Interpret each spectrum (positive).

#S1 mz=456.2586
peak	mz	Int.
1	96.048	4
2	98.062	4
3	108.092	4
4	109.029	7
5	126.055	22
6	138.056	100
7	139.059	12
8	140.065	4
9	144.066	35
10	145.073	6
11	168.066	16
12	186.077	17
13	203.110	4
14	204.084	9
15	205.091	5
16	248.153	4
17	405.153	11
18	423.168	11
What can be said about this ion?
Ion formula C23H38NO8+; adduct and structure open. Class: Organooxygen compounds. (p = 0.99). RT 273 s.
Peak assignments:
m/z 186.077 C8H12NO4+
m/z 168.066 C8H10NO3+
m/z 144.066 C6H10NO3+
m/z 138.056 C7H8NO2+
m/z 126.055 C6H8NO2+
m/z 109.029 C6H5O2+

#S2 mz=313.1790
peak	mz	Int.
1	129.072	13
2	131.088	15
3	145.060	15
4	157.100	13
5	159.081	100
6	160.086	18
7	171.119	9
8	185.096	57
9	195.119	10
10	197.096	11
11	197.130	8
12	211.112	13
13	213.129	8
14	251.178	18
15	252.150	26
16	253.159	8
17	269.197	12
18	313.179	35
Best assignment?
Ion formula C20H25O3+; adduct and structure open. (p = 0.97). RT 273 s.
Peak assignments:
m/z 313.179 precursor
m/z 253.159 C18H21O+ loss of C2H4O2
m/z 251.178 C19H23+ loss of CH2O3
m/z 213.129 C15H17O+ loss of C5H8O2
m/z 211.112 C15H15O+ loss of C5H10O2
m/z 197.096 C14H13O+ loss of C6H12O2
m/z 185.096 C13H13O+ loss of C7H12O2
m/z 159.081 C11H11O+ loss of C9H14O2

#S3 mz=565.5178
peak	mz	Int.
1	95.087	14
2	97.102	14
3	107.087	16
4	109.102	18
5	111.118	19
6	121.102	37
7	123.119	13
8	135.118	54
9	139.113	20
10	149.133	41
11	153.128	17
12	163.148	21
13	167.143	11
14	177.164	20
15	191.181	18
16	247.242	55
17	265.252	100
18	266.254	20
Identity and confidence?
Ion formula C36H69O4+; adduct and structure open. (p = 1.00). RT 468 s.
Peak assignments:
m/z 265.252 C18H33O+
m/z 247.242 C18H31+
m/z 177.164 C13H21+
m/z 167.143 C11H19O+
m/z 163.148 C12H19+
m/z 153.128 C10H17O+
m/z 149.133 C11H17+
m/z 139.113 C9H15O+
m/z 121.102 C9H13+
m/z 109.102 C8H13+
m/z 107.087 C8H11+
m/z 97.102 C7H13+

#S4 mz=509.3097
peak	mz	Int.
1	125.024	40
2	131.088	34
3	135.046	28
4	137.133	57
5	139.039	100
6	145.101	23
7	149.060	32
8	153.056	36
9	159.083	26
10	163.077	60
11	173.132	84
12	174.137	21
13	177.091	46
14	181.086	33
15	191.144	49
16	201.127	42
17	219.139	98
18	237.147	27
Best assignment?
Ion formula C28H45O8+; adduct and structure open. (p = 0.99). RT 233 s.
Chance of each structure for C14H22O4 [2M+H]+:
30% C=C1C(=O)OC(CCCCCCCC)C1C(=O)O
70% something else
Peak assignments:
m/z 219.139 C14H19O2+
m/z 201.127 C14H17O+
m/z 191.144 C13H19O+
m/z 181.086 C10H13O3+
m/z 177.091 C11H13O2+
m/z 173.132 C13H17+
m/z 153.056 C8H9O3+
m/z 149.060 C9H9O2+
m/z 145.101 C11H13+
m/z 139.039 C7H7O3+
m/z 137.133 C10H17+
m/z 125.024 C6H5O3+

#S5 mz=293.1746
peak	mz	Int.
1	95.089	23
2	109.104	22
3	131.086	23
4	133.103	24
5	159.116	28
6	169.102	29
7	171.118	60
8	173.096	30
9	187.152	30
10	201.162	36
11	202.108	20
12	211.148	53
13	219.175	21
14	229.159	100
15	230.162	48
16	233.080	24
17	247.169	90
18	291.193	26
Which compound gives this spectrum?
Likely formula C17H24O4 ([M+H]+, ion C17H25O4+). (p = 0.95). RT 243 s.
Chance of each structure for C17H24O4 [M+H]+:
37% Aquilarabietic acid K, CC1(C(=O)O)CCCC2(C)C3CCC(=O)CC3C(=O)CC12
6% CC1(C(=O)O)CCCC2(C)C3CCC(=O)C(O)=C3CCC12
4% CC1(C(=O)O)CCCC2(C)C1CCC13OC1C(=O)CCC23
53% something else
Peak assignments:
m/z 247.169 C16H23O2+ loss of CH2O2
m/z 229.159 C16H21O+ loss of CH2O2 + H2O
m/z 219.175 C15H23O+ loss of C2H2O3
m/z 211.148 C16H19+ loss of CH6O4
m/z 173.096 C12H13O+ loss of C5H12O3
m/z 171.118 C13H15+ loss of C4H10O4
m/z 159.116 C12H15+ loss of C5H10O4
m/z 131.086 C10H11+ loss of C7H14O4

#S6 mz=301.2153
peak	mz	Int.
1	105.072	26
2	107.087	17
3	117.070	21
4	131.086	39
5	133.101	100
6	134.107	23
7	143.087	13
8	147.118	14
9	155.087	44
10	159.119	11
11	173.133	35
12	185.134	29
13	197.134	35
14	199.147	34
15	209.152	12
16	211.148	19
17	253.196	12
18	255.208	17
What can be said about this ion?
Ion formula C20H29O2+; adduct and structure open. (p = 1.00). RT 338 s.
Peak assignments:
m/z 253.196 C19H25+ loss of CH4O2
m/z 211.148 C16H19+ loss of C4H10O2
m/z 199.147 C15H19+ loss of C5H10O2
m/z 173.133 C13H17+ loss of C7H12O2
m/z 147.118 C11H15+ loss of C9H14O2
m/z 133.101 C10H13+ loss of C10H16O2
m/z 131.086 C10H11+ loss of C10H18O2
m/z 117.070 C9H9+ loss of C11H20O2

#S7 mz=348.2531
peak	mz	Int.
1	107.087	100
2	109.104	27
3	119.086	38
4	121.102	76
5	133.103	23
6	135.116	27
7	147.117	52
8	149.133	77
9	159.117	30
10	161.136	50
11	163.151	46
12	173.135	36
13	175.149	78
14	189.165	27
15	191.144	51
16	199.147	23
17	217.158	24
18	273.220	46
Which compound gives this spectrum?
Ion formula C21H34NO3+; adduct and structure open. (p = 1.00). RT 292 s.
Peak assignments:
m/z 273.220 C19H29O+ loss of C2H5NO2
m/z 217.158 C15H21O+ loss of C6H13NO2
m/z 191.144 C13H19O+ loss of C8H15NO2
m/z 175.149 C13H19+ loss of C8H15NO3
m/z 159.117 C12H15+ loss of C9H19NO3
m/z 149.133 C11H17+ loss of C10H17NO3
m/z 147.117 C11H15+
m/z 135.116 C10H15+
m/z 121.102 C9H13+
m/z 119.086 C9H11+
m/z 107.087 C8H11+

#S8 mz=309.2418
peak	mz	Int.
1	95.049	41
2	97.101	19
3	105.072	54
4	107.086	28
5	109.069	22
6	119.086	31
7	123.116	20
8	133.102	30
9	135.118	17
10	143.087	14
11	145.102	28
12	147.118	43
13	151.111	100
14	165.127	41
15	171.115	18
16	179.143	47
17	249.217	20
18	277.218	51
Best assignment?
Ion formula C19H33O3+; adduct and structure open. (p = 1.00). RT 426 s.
Peak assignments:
m/z 277.218 C18H29O2+ loss of CH4O
m/z 179.143 C12H19O+ loss of C7H14O2
m/z 151.111 C10H15O+ loss of C9H18O2
m/z 147.118 C11H15+ loss of C8H18O3
m/z 145.102 C11H13+ loss of C8H20O3
m/z 133.102 C10H13+ loss of C9H20O3
m/z 123.116 C9H15+ loss of C10H18O3
m/z 119.086 C9H11+ loss of C10H22O3
m/z 107.086 C8H11+
m/z 97.101 C7H13+
m/z 95.049 C6H7O+

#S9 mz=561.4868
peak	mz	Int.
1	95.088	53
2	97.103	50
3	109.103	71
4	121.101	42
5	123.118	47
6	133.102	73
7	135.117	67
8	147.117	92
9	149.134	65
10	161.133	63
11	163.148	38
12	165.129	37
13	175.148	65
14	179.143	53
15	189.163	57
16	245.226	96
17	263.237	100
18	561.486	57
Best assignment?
Ion formula C36H65O4+; adduct and structure open. Class: Fatty Acyls. (p = 1.00). RT 445 s.
Peak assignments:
m/z 561.486 precursor
m/z 263.237 C18H31O+
m/z 245.226 C18H29+
m/z 179.143 C12H19O+
m/z 175.148 C13H19+
m/z 163.148 C12H19+
m/z 161.133 C12H17+
m/z 147.117 C11H15+
m/z 135.117 C10H15+
m/z 133.102 C10H13+
m/z 121.101 C9H13+

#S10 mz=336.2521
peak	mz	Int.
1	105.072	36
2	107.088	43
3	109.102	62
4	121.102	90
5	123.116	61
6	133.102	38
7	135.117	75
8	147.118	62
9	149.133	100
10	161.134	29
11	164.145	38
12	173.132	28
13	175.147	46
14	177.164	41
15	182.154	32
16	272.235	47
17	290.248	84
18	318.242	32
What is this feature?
Likely formula C20H33NO3 ([M+H]+, ion C20H34NO3+). (p = 0.84). RT 344 s.
Peak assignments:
m/z 318.242 C20H32NO2+ loss of H2O
m/z 290.248 C19H32NO+ loss of CH2O2
m/z 182.154 C11H20NO+ loss of C9H14O2
m/z 177.164 C13H21+ loss of C7H13NO3
m/z 161.134 C12H17+ loss of C8H17NO3
m/z 149.133 C11H17+ loss of C9H17NO3
m/z 147.118 C11H15+ loss of C9H19NO3
m/z 135.117 C10H15+
m/z 133.102 C10H13+
m/z 123.116 C9H15+
m/z 121.102 C9H13+
m/z 109.102 C8H13+

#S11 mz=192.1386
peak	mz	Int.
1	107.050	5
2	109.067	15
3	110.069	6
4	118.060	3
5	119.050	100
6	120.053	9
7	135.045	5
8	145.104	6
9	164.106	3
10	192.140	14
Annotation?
Ion formula C12H18NO+; adduct and structure open. Class: Benzene and substituted derivatives. (p = 1.00). RT 266 s.
Peak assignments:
m/z 192.140 precursor
m/z 119.050 C8H7O+ loss of C4H11N
m/z 107.050 C7H7O+ loss of C5H11N

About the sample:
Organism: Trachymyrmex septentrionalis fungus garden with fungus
Mass spectrometer: maXis
Extract: dichloromethane-methanol 2:1
Strain: JKS1884
Material: fungus garden
Method: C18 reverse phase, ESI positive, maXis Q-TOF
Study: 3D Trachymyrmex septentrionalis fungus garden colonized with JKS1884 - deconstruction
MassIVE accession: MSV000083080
